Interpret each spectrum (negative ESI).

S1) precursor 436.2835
strong (>30%): 78.9595 [O3P-]
medium (5-30%): 239.2386 [C16H31O- (C5H12NO5P lost)] 436.2841 [C21H43NO6P- precursor]
weak (<5%): 62.9641 137.0023 140.0133 196.0392
Likely formula C21H44NO6P ([M-H]-, ion C21H43NO6P-). Estimated probability 1.00. tR 7.7 min. CE 53.

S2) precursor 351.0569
strong (>30%): 87.0094 [C3H3O3-] 115.0052 175.0259 [C6H7O6- (C6H8O6 lost)]
medium (5-30%): 59.0138 [C2H3O2-] 71.0140 [C3H3O2-]
weak (<5%): 67.0190 72.9933 [C2HO3-] 73.0297
Ion formula C12H15O12-; adduct and structure open. Estimated probability 1.00. tR 7.8 min. CE 53.

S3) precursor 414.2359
strong (>30%): 74.0250 [C2H4NO2-] 101.0731 [C4H9N2O-] 200.1416 [C9H18N3O2-] 414.2369 [C18H32N5O6- precursor]
medium (5-30%): 58.0297 [C2H4NO-] 73.0409 [C2H5N2O-] 84.0461 [C4H6NO-] 115.0892 125.0730 [C6H9N2O-] 129.1047 139.0890 141.1046 145.0630 [C5H9N2O3-] 169.1003 186.1258 [C8H16N3O2-] 267.1821
weak (<5%): 87.0569 [C3H7N2O-] 88.0412 [C3H6NO2-] 91.9930 95.0259 [C4H3N2O-] 97.0055 98.0256 126.0574 127.0529 137.0734 224.7393 249.7671 257.1626 [C11H21N4O3- (C7H11NO3 lost)]
Likely formula C18H33N5O6 ([M-H]-, ion C18H32N5O6-). Class: Polypeptides. Estimated probability 0.95. tR 8.9 min. CE 53.
Structure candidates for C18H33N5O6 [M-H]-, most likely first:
- 15% CCC(C)C(N)C(=O)NCC(=O)NC(C(=O)NC(C)C(=O)NCC(=O)O)C(C)C
- 7% CC(NC(=O)C(N)C(C)C)C(=O)NC(C(=O)NC(C)C(=O)NCC(=O)O)C(C)C
- 3% CC(C)CC(N)C(=O)NCC(=O)NC(C(=O)NC(C)C(=O)NCC(=O)O)C(C)C (in silico)
- 75% not listed

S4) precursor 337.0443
strong (>30%): 78.9594 [O3P-]
medium (5-30%): 110.9867 111.0216 [C2H8O3P-] 337.0447 [C10H14N2O9P- precursor]
weak (<5%): 91.9888 91.9935 151.1170 179.0403 206.0094
Likely formula C10H15N2O9P ([M-H]-, ion C10H14N2O9P-). Class: Pyrimidine nucleotides. Estimated probability 0.98. tR 10.3 min. CE 53.
Structure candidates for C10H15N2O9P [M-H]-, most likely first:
- 48% COP(=O)(O)OCC1OC(n2ccc(=O)[nH]c2=O)C(O)C1O
- 3% COP(=O)(O)OC1C(CO)OC(n2ccc(=O)[nH]c2=O)C1O
- 49% not listed

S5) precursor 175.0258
strong (>30%): 87.0094 [C3H3O3- (C3H4O3 lost)] 115.0052
medium (5-30%): 59.0138 [C2H3O2- (C4H4O4 lost)] 71.0139 [C3H3O2- (C3H4O4 lost)] 175.0260 [C6H7O6- precursor]
weak (<5%): 55.0187 67.0191 72.9933 [C2HO3- (C4H6O3 lost)] 73.0298
Ion formula C6H7O6-; adduct and structure open. Estimated probability 0.90. tR 7.9 min. CE 53.

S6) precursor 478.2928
strong (>30%): 78.9594 [O3P-] 281.2490 [C18H33O2- (C5H12NO5P lost)] 478.2939 [C23H45NO7P- precursor]
medium (5-30%): 91.9927
weak (<5%): 62.9640 91.9863 140.0133 152.9971 196.0385 314.8665 315.0179
Fragments are those of a lysophosphatidylethanolamine. Mass fits LPE 18:1, C23H46NO7P, as [M-H]-. tR 7.8 min. CE 53.

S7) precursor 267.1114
strong (>30%): 91.9917 [C2H3ClNO- (C8H17NO3 lost)] 130.0884 [C6H12NO2- (C4H8ClNO2 lost)] 187.1103 231.1350 [C10H19N2O4- (HCl lost)]
medium (5-30%): 61.9985 102.9660 143.1200 [C7H15N2O- (C3H5ClO3 lost)] 147.1621 244.1706
Likely formula C10H20N2O4 ([M+Cl]-, ion C10H20ClN2O4-). This ion alone may not settle the call. Estimated probability 0.92. tR 9.0 min. CE 53.

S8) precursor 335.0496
strong (>30%): 124.0164 167.0220 [C5H3N4O3- (C5H4N4O3 lost)]
medium (5-30%): 69.0094 [C2HN2O-] 71.9898 91.9912 238.1704 291.3332
Ion formula C10H7N8O6-; adduct and structure open. Estimated probability 0.95. tR 8.8 min. CE 53.

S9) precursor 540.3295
strong (>30%): 78.9594 [O3P-] 255.2333 [C16H31O2-] 480.3100 [C23H47NO7P- (C2H4O2 lost)] 540.3306 [C25H51NO9P- precursor]
weak (<5%): 60.0395 62.9640 91.9927 152.9973 168.0443 224.0706
[M+HCOO]- of LPC 16:0, C24H50NO7P (rule-based lipid annotation). Branching and the place of the chain on the backbone are not determined. tR 9.1 min. CE 53.

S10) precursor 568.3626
strong (>30%): 78.9594 [O3P-] 283.2645 [C18H35O2-] 568.3636 [C27H55NO9P- precursor]
medium (5-30%): 508.3415 [C25H51NO7P- (C2H4O2 lost)]
weak (<5%): 62.9640 91.9893 152.9974 168.0443 224.0696
LPC 18:0, C26H54NO7P, [M+HCOO]-; lysophosphatidylcholine by its class-specific fragments. tR 9.0 min. CE 53.

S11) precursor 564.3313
strong (>30%): 78.9594 [O3P-] 279.2333 [C18H31O2-] 504.3094 [C25H47NO7P- (C2H4O2 lost)] 564.3329 [C27H51NO9P- precursor]
medium (5-30%): 91.9927
weak (<5%): 60.0326 61.9164 105.9850 544.5632
Level 3: LPC 18:2 | C26H50NO7P | [M+HCOO]-. Double-bond position and branching are not determined. tR 9.0 min. CE 53.

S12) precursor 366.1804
strong (>30%): 74.0249 [C2H4NO2-] 91.9925 129.1055 242.1879 [C12H24N3O2- (C3H5ClO3 lost)] 330.2038 [C15H28N3O5- (HCl lost)]
medium (5-30%): 91.9875 104.9221 142.0515 [C6H8NO3-] 237.2443
Likely formula C15H29N3O5 ([M+Cl]-, ion C15H29ClN3O5-). Estimated probability 0.93. tR 8.8 min. CE 53.
Structure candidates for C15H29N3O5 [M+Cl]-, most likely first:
- 11% Val-Leu-Thr, CC(C)CC(NC(=O)C(N)C(C)C)C(=O)NC(C(=O)O)C(C)O
- 9% Val-Ile-Thr, CCC(C)C(NC(=O)C(N)C(C)C)C(=O)NC(C(=O)O)C(C)O
- 80% not listed

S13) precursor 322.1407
strong (>30%): 73.0410 [C2H5N2O-] 74.0250 [C2H4NO2-] 278.1146 [C13H16N3O4- (C2H4O lost)] 322.1416 [C15H20N3O5- precursor]
medium (5-30%): 51.0247 [C4H3-] 83.0267 121.0276 [C5H3N3O-•] 266.7379 295.0636 314.2331
Likely formula C15H21N3O5 ([M-H]-, ion C15H20N3O5-). Estimated probability 0.92. tR 9.9 min. CE 53.
Structure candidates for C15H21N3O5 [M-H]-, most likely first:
- 16% Thr-Phe-Gly, CC(O)C(N)C(=O)NC(Cc1ccccc1)C(=O)NCC(=O)O
- 14% Gly-Phe-Thr, CC(O)C(NC(=O)C(Cc1ccccc1)NC(=O)CN)C(=O)O
- 70% not listed

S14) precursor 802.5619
strong (>30%): 78.9594 [O3P-] 279.2332 [C18H31O2-] 802.5638 [C43H81NO10P- precursor]
medium (5-30%): 91.9878 91.9943 255.2332 [C16H31O2-] 742.5425
weak (<5%): 69.0892 98.0241 168.0441 215.9382
Lipid: PC 16:0_18:2 (C42H80NO8P, [M+HCOO]-). Chain lengths come from the fragments; sn-positions and double-bond positions are open. tR 8.3 min. CE 53.

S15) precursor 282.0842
strong (>30%): 66.0098 126.0325 [C6H6O3-•] 133.0170 150.0432 [C5H4N5O- from *n1cnc2c(=O)nc(N)[nH]c21]
medium (5-30%): 65.9985 [C3NO-] 82.0418 [C3H4N3-] 91.9872 91.9936 107.0375 108.0214 277.0379 282.0846 [C10H12N5O5- precursor]
weak (<5%): 78.0103 [C3N3-]
C10H13N5O5, seen as [M-H]-. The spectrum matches Guanosine, Nc1nc(=O)c2ncn(C3OC(CO)C(O)C3O)c2[nH]1 (MSI level 2). No standard was run, so an isomer is possible. Compound class: Purine nucleosides. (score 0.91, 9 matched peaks). tR 8.9 min. CE 53.

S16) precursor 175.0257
strong (>30%): 87.0094 [C3H3O3- (C3H4O3 lost)] 115.0051
medium (5-30%): 59.0138 [C2H3O2- (C4H4O4 lost)] 71.0141 [C3H3O2- (C3H4O4 lost)] 175.0260 [C6H7O6- precursor]
weak (<5%): 55.0188 67.0192 72.9931 [C2HO3- (C4H6O3 lost)] 83.0142 85.0302 91.9895
Ion formula C6H7O6-; adduct and structure open. Estimated probability 0.90. tR 7.6 min. CE 53.

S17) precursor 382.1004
strong (>30%): 107.0377 [C6H5NO-•] 134.0488 [C7H6N2O-•]
medium (5-30%): 91.9888 92.0262 [C4H2N3-] 382.1012 [C14H16N5O8- precursor]
weak (<5%): 133.0416 [C7H5N2O-] 162.0796 [C7H8N5-]
Ion formula C14H16N5O8-; adduct and structure open. Class: Purine nucleosides. Estimated probability 1.00. tR 8.1 min. CE 53.
Structure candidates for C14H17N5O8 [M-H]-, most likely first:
- 37% S-N6-succinyladenosine, O=C(O)CC(Nc1ncnc2c1ncn2C1OC(CO)C(O)C1O)C(=O)O
- 63% not listed

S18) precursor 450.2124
strong (>30%): 74.0249 [C2H4NO2-] 101.0730 [C4H9N2O-] 200.1412 [C9H18N3O2-] 414.2371 [C18H32N5O6- (HCl lost)]
medium (5-30%): 84.0459 [C4H6NO-] 91.9923 95.0257 [C4H3N2O-] 115.0889 129.1047 139.0890 145.0635 169.0996 186.1259 [C8H16N3O2-] 257.1615 [C11H21N4O3- (C7H12ClNO3 lost)]
weak (<5%): 58.0298 73.0409 [C2H5N2O-] 82.0175 141.1053 184.1183 191.8450 194.1281 198.8732
Likely formula C18H33N5O6 ([M+Cl]-, ion C18H33ClN5O6-). Class: Polypeptides. Estimated probability 0.95. tR 8.9 min. CE 53.
Structure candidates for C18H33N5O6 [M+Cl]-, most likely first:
- 10% CCC(C)C(N)C(=O)NCC(=O)NC(C(=O)NC(C)C(=O)NCC(=O)O)C(C)C
- 8% CC(C)CC(N)C(=O)NCC(=O)NC(C(=O)NC(C)C(=O)NCC(=O)O)C(C)C (in silico)
- 82% not listed

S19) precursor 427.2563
strong (>30%): 227.1410 [C11H19N2O3-] 427.2578 [C20H35N4O6- precursor]
medium (5-30%): 61.9884 91.9929 114.0577 130.0886 183.1515
Ion formula C20H35N4O6-; adduct and structure open. Estimated probability 0.99. tR 8.5 min. CE 53.

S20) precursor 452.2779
strong (>30%): 78.9594 [O3P-] 255.2333 [C16H31O2- (C5H12NO5P lost)] 452.2790 [C21H43NO7P- precursor]
weak (<5%): 62.9640 91.9916 122.0024 140.0135 152.9972 196.0393 255.2059 255.2608
lysophosphatidylethanolamine; LPE 16:0; C21H44NO7P; [M-H]-. tR 7.8 min. CE 53.

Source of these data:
Instrument: Thermo Q Exactive Orbitrap
Run type: pooled QC
Sample: treatment group: Quality Control; material: Duodenum; sample source: Quality Control; chromatography: HILIC; Merck SeQuant ZIC-HILIC (150 x 2.1 mm, 5 µm)
Data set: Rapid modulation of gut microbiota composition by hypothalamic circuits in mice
